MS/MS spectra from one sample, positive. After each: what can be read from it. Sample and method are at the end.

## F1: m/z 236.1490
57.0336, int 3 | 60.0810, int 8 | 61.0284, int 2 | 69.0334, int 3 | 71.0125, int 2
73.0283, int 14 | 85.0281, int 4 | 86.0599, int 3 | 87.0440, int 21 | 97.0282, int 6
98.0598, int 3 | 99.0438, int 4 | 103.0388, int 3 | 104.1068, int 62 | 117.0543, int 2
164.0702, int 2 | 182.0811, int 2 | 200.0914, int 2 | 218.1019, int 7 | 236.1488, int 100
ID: C10H22NO5+; most likely C10H22NO5 as [M]+. No structure assigned. (p = 0.93). Collision energy 27.5.
Ranked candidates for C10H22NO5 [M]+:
C[N+](C)(C)CCOC1OCC(O)C(O)C1O (in silico): 0.08
C[N+](C)(C)CCOC1OC(CO)C(O)C1O (in silico): 0.07
not listed: 0.85
Annotated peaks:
236.1488 = precursor
104.1068 = C5H14NO+
103.0388 = C4H7O3+
99.0438 = C5H7O2+
98.0598 = C5H8NO+
97.0282 = C5H5O2+
87.0440 = C4H7O2+
86.0599 = C4H8NO+
85.0281 = C4H5O2+
73.0283 = C3H5O2+
69.0334 = C4H5O+
60.0810 = C3H10N+
57.0336 = C3H5O+

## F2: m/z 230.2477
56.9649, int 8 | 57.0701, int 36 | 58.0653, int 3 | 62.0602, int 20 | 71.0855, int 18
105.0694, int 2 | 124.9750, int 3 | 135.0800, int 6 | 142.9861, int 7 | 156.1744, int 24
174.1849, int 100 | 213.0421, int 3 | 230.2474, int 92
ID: C14H32NO+; most likely C14H31NO as [M+H]+. No structure assigned. (p = 0.98). Collision energy 27.5.
Annotated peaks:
230.2474 = precursor
174.1849 = C10H24NO+
156.1744 = C10H22N+
71.0855 = C5H11+
62.0602 = C2H8NO+
57.0701 = C4H9+

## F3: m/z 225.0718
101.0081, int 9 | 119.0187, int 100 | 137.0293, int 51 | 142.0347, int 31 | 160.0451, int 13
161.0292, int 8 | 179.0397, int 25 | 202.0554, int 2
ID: Not annotated. Collision energy 27.5.

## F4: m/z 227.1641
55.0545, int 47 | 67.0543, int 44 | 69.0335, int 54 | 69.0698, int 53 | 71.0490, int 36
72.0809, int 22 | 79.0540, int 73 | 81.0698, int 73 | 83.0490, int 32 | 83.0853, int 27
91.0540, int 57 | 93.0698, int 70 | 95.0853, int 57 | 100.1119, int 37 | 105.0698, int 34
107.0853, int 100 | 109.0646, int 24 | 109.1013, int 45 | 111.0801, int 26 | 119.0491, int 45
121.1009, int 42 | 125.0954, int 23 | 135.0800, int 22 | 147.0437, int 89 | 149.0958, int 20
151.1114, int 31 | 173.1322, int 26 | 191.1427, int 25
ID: C13H23O3+; most likely C13H22O3 as [M+H]+. No structure assigned. (p = 0.91). Collision energy 27.5.
Annotated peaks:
191.1427 = C13H19O+
173.1322 = C13H17+
151.1114 = C10H15O+
149.0958 = C10H13O+
125.0954 = C8H13O+
121.1009 = C9H13+
119.0491 = C8H7O+
111.0801 = C7H11O+
109.1013 = C8H13+
109.0646 = C7H9O+
107.0853 = C8H11+
105.0698 = C8H9+
95.0853 = C7H11+
93.0698 = C7H9+
91.0540 = C7H7+
83.0853 = C6H11+
83.0490 = C5H7O+
81.0698 = C6H9+
79.0540 = C6H7+
71.0490 = C4H7O+
69.0698 = C5H9+
69.0335 = C4H5O+
67.0543 = C5H7+
55.0545 = C4H7+

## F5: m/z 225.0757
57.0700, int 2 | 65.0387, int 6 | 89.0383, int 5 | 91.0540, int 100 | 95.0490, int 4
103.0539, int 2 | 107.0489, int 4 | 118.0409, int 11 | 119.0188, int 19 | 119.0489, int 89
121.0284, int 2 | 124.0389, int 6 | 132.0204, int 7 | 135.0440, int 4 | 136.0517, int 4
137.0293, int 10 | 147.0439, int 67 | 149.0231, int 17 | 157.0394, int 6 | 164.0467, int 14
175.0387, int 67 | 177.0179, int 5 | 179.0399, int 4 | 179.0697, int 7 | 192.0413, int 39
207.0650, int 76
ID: [M+H]+ of Sinapic acid (C11H12O5); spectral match. COc1cc(C=CC(=O)O)cc(OC)c1O. Collision energy 27.5.
Annotated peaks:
207.0650 = C11H11O4+
192.0413 = C10H8O4+•
179.0697 = C10H11O3+
177.0179 = C9H5O4+
175.0387 = C10H7O3+
164.0467 = C9H8O3+•
149.0231 = C8H5O3+
147.0439 = C9H7O2+ coumaroyl acylium
135.0440 = C8H7O2+
121.0284 = C7H5O2+
119.0489 = C8H7O+
118.0409 = C8H6O+•
107.0489 = C7H7O+
103.0539 = C8H7+
95.0490 = C6H7O+
91.0540 = C7H7+ benzyl/tropylium
89.0383 = C7H5+
65.0387 = C5H5+

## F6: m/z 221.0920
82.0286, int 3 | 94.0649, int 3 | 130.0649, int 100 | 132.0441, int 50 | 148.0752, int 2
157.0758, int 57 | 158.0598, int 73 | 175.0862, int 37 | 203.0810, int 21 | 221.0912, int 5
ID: C11H13N2O3+; most likely C11H12N2O3 as [M+H]+. No structure assigned. (p = 0.98). Collision energy 27.5.
Ranked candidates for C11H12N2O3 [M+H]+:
Oxindolylalanine, NC(CC1C(=O)Nc2ccccc21)C(=O)O: 0.39
2-amino-3-(3-hydroxyindol-3-yl)propanoic acid, NC(CC1(O)C=Nc2ccccc21)C(=O)O: 0.05
2-(3-amino-2-oxo-3,4-dihydro-1H-quinolin-4-yl)acetic acid, NC1C(=O)Nc2ccccc2C1CC(=O)O: 0.04
NC1CC2(O)C(O)c3ccccc3N2C1=O (in silico): 0.03
not listed: 0.49
Annotated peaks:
221.0912 = precursor
203.0810 = C11H11N2O2+
175.0862 = C10H11N2O+
158.0598 = C10H8NO+
157.0758 = C10H9N2+
132.0441 = C8H6NO+
130.0649 = C9H8N+

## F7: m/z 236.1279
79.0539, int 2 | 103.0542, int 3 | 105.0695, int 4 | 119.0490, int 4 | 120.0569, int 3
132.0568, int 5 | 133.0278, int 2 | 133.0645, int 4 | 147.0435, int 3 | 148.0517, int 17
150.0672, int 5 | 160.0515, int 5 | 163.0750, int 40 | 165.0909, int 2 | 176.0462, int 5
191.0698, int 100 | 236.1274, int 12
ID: The ion is C13H18NO3+. (p = 1.00). Collision energy 27.5.
Annotated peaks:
236.1274 = precursor
191.0698 = C11H11O3+
163.0750 = C10H11O2+
148.0517 = C9H8O2+•

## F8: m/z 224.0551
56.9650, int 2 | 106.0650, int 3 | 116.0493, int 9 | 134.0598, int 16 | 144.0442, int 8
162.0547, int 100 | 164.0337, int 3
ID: C10H10NO5+; most likely C10H9NO5 as [M+H]+. No structure assigned. (p = 0.89). Collision energy 27.5.
Ranked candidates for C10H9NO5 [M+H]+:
2,3-dihydro-3,5-dihydroxy-2-oxo-3-indoleacetic acid, O=C(O)CC1(O)C(=O)Nc2ccc(O)cc21: 0.45
not listed: 0.55
Annotated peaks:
162.0547 = C9H8NO2+
144.0442 = C9H6NO+
134.0598 = C8H8NO+
116.0493 = C8H6N+

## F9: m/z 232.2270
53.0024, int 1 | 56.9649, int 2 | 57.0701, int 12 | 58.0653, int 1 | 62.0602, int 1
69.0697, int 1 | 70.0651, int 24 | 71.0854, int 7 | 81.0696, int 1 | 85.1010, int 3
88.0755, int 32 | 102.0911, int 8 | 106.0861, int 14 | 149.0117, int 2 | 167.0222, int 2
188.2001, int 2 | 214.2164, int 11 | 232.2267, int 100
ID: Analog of Lauryldiethanolamine (CCCCCCCCCCCCN(CCO)CCO); mass difference -42.0470, -C3H6. (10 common, 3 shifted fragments) Likely C13H29NO2, observed as [M+H]+. Probably C3H6 fewer (shorter chain); the site is not known. Collision energy 27.5.
Annotated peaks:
232.2267 = precursor
214.2164 = C13H28NO+
188.2001 = C11H26NO+
106.0861 = C4H12NO2+
102.0911 = C5H12NO+
88.0755 = C4H10NO+
85.1010 = C6H13+
71.0854 = C5H11+
70.0651 = C4H8N+
69.0697 = C5H9+
62.0602 = C2H8NO+
58.0653 = C3H8N+
57.0701 = C4H9+

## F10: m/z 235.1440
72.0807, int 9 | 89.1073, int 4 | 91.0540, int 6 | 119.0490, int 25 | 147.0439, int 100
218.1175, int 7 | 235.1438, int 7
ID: C13H18N2O2, seen as [M+H]+. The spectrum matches Coumaroyl putrescin, NCCCCNC(=O)C=Cc1ccc(O)cc1 (MSI level 2). Collision energy 27.5.
Annotated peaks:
235.1438 = precursor
218.1175 = C13H16NO2+
147.0439 = C9H7O2+ coumaroyl acylium
119.0490 = C8H7O+ (*C=Cc1ccc(O)cc1)
91.0540 = C7H7+ benzyl/tropylium
89.1073 = C4H13N2+ (*NCCCCN)

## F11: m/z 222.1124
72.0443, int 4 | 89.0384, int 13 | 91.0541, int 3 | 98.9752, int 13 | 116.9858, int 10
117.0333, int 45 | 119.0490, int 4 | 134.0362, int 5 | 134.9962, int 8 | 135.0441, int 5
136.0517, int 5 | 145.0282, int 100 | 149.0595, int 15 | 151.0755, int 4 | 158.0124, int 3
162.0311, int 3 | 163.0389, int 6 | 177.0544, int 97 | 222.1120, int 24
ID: The ion is C12H16NO3+. Likely class: Cinnamic acids and derivatives. (p = 1.00). Collision energy 27.5.
Annotated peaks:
222.1120 = precursor
177.0544 = C10H9O3+
163.0389 = C9H7O3+
149.0595 = C9H9O2+
145.0282 = C9H5O2+
135.0441 = C8H7O2+
117.0333 = C8H5O+
89.0384 = C7H5+
72.0443 = C3H6NO+

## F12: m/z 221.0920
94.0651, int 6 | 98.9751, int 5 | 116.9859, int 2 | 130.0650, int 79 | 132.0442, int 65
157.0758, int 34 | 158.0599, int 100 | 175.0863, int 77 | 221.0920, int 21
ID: C11H13N2O3+; most likely C11H12N2O3 as [M+H]+. No structure assigned. (p = 0.98). Collision energy 27.5.
Ranked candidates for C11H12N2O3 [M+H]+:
Oxindolylalanine, NC(CC1C(=O)Nc2ccccc21)C(=O)O: 0.48
O=C(O)C1CC2c3ccccc3NOC2N1: 0.08
O=C(O)C1CC2(O)c3ccccc3NC2N1: 0.03
not listed: 0.41
Annotated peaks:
221.0920 = precursor
175.0863 = C10H11N2O+
158.0599 = C10H8NO+
157.0758 = C10H9N2+
132.0442 = C8H6NO+
130.0650 = C9H8N+
94.0651 = C6H8N+

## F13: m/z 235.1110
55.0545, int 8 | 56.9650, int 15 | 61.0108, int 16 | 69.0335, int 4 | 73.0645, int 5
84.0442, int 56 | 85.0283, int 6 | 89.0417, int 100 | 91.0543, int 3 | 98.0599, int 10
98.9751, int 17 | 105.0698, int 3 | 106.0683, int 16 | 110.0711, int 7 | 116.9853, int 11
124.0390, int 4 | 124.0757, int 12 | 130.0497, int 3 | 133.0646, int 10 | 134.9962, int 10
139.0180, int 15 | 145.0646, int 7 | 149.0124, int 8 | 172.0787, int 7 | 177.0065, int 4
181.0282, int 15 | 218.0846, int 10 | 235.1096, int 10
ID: C9H19N2O3S+; most likely C9H18N2O3S as [M+H]+. No structure assigned. (p = 0.94). Collision energy 27.5.
Ranked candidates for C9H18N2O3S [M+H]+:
CSCCCNC(=O)CCC(N)C(=O)O (in silico): 0.20
CSCCCNC(CCC(N)=O)C(=O)O: 0.03
not listed: 0.77
Annotated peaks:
235.1096 = precursor
218.0846 = C9H16NO3S+
172.0787 = C8H14NOS+
133.0646 = C9H9O+
124.0757 = C7H10NO+
106.0683 = C4H12NS+
98.0599 = C5H8NO+
89.0417 = C4H9S+
85.0283 = C4H5O2+
84.0442 = C4H6NO+
73.0645 = C4H9O+
61.0108 = C2H5S+
55.0545 = C4H7+

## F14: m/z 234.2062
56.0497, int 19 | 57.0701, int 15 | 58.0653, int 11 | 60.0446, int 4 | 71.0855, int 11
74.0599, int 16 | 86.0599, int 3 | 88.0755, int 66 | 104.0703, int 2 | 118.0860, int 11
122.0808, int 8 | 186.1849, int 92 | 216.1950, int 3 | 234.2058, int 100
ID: The ion is C12H28NO3+. (p = 0.99). Collision energy 27.5.
Annotated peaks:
234.2058 = precursor
186.1849 = C11H24NO+
122.0808 = C4H12NO3+
118.0860 = C5H12NO2+
88.0755 = C4H10NO+
74.0599 = C3H8NO+
71.0855 = C5H11+
60.0446 = C2H6NO+
58.0653 = C3H8N+
57.0701 = C4H9+
56.0497 = C3H6N+

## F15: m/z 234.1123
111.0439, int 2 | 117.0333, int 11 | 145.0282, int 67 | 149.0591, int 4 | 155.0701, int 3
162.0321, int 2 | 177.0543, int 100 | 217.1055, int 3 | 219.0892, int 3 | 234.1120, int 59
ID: The ion is C13H16NO3+. (p = 1.00). Collision energy 27.5.
Annotated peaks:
234.1120 = precursor
177.0543 = C10H9O3+
149.0591 = C9H9O2+
145.0282 = C9H5O2+
117.0333 = C8H5O+

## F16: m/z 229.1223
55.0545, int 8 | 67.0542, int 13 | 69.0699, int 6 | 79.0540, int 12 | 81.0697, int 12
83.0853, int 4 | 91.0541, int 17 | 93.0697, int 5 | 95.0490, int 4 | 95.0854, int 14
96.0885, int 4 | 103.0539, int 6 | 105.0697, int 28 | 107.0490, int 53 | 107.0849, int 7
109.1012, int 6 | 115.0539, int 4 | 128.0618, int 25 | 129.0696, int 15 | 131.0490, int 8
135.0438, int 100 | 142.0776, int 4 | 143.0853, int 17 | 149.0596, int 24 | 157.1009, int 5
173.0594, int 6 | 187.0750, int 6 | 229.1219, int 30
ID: The ion is C15H17O2+. (p = 0.99). Collision energy 27.5.
Annotated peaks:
229.1219 = precursor
187.0750 = C12H11O2+
173.0594 = C11H9O2+
157.1009 = C12H13+
149.0596 = C9H9O2+
143.0853 = C11H11+
135.0438 = C8H7O2+
131.0490 = C9H7O+
129.0696 = C10H9+
128.0618 = C10H8+•
109.1012 = C8H13+
107.0849 = C8H11+
107.0490 = C7H7O+
105.0697 = C8H9+
103.0539 = C8H7+
95.0854 = C7H11+
93.0697 = C7H9+
91.0541 = C7H7+
81.0697 = C6H9+
79.0540 = C6H7+
69.0699 = C5H9+
67.0542 = C5H7+
55.0545 = C4H7+

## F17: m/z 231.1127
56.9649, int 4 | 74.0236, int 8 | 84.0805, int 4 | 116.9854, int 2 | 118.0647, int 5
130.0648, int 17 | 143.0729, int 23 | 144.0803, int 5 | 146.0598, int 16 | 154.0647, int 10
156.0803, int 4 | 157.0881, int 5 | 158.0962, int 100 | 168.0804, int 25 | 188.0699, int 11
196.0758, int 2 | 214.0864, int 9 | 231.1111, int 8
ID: Neutral formula C13H14N2O2 ([M+H]+); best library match Tetrahydroharman-3-carboxylic acid, SMILES CC1NC(C(=O)O)Cc2c1[nH]c1ccccc21. Collision energy 27.5.
Annotated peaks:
231.1111 = precursor
214.0864 = C13H12NO2+
196.0758 = C13H10NO+
188.0699 = C11H10NO2+
168.0804 = C12H10N+
158.0962 = C11H12N+
156.0803 = C11H10N+
154.0647 = C11H8N+
146.0598 = C9H8NO+
144.0803 = C10H10N+
143.0729 = C10H9N+•
130.0648 = C9H8N+ indolylmethyl (quinolinium)
118.0647 = C8H8N+
74.0236 = C2H4NO2+

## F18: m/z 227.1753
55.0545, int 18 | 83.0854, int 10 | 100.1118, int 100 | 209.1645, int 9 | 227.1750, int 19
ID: The ion is C12H23N2O2+. (p = 0.99). Collision energy 27.5.
Ranked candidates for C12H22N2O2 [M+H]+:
1,8-diazacyclotetradecane-2,7-dione, O=C1CCCCC(=O)NCCCCCCN1: 0.46
not listed: 0.54
Annotated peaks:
227.1750 = precursor
209.1645 = C12H21N2O+
100.1118 = C6H14N+
83.0854 = C6H11+
55.0545 = C4H7+

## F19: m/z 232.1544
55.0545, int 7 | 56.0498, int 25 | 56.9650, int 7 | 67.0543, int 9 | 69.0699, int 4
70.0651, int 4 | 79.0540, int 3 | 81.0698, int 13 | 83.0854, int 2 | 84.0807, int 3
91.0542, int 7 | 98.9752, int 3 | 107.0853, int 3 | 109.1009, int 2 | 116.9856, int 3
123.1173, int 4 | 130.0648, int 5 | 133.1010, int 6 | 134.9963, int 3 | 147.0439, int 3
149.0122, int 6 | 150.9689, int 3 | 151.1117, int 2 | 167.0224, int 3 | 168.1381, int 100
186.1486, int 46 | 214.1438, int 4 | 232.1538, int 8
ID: The ion is C11H22NO4+. Likely class: Carboxylic acids and derivatives. (p = 1.00). Collision energy 27.5.
Annotated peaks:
232.1538 = precursor
214.1438 = C11H20NO3+
186.1486 = C10H20NO2+
168.1381 = C10H18NO+
133.1010 = C10H13+
130.0648 = C9H8N+
91.0542 = C7H7+
81.0698 = C6H9+
70.0651 = C4H8N+
67.0543 = C5H7+
56.0498 = C3H6N+
55.0545 = C4H7+

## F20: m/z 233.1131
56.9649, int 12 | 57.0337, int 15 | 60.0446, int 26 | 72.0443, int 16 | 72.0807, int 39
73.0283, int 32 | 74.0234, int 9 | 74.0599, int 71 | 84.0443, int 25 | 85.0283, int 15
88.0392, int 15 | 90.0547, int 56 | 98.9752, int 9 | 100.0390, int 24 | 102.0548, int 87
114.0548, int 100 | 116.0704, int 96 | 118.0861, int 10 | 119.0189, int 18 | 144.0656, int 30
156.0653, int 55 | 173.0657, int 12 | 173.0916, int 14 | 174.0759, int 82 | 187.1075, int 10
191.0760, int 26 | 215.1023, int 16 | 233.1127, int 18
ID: C9H17N2O5+; most likely C9H16N2O5 as [M+H]+. No structure assigned. (p = 0.96). Collision energy 27.5.
Annotated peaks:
233.1127 = precursor
215.1023 = C9H15N2O4+
187.1075 = C8H15N2O3+
174.0759 = C7H12NO4+
173.0916 = C7H13N2O3+
156.0653 = C7H10NO3+
144.0656 = C6H10NO3+
118.0861 = C5H12NO2+
116.0704 = C5H10NO2+
114.0548 = C5H8NO2+
102.0548 = C4H8NO2+
100.0390 = C4H6NO2+
90.0547 = C3H8NO2+
88.0392 = C3H6NO2+
85.0283 = C4H5O2+
84.0443 = C4H6NO+
74.0599 = C3H8NO+
74.0234 = C2H4NO2+
73.0283 = C3H5O2+
72.0807 = C4H10N+
72.0443 = C3H6NO+
60.0446 = C2H6NO+
57.0337 = C3H5O+

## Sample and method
Study organism: Zea mays
Mass spectrometer: Q Exactive
Project: Reference metabolome of Zea mays, several tissues, redundant spectra removed
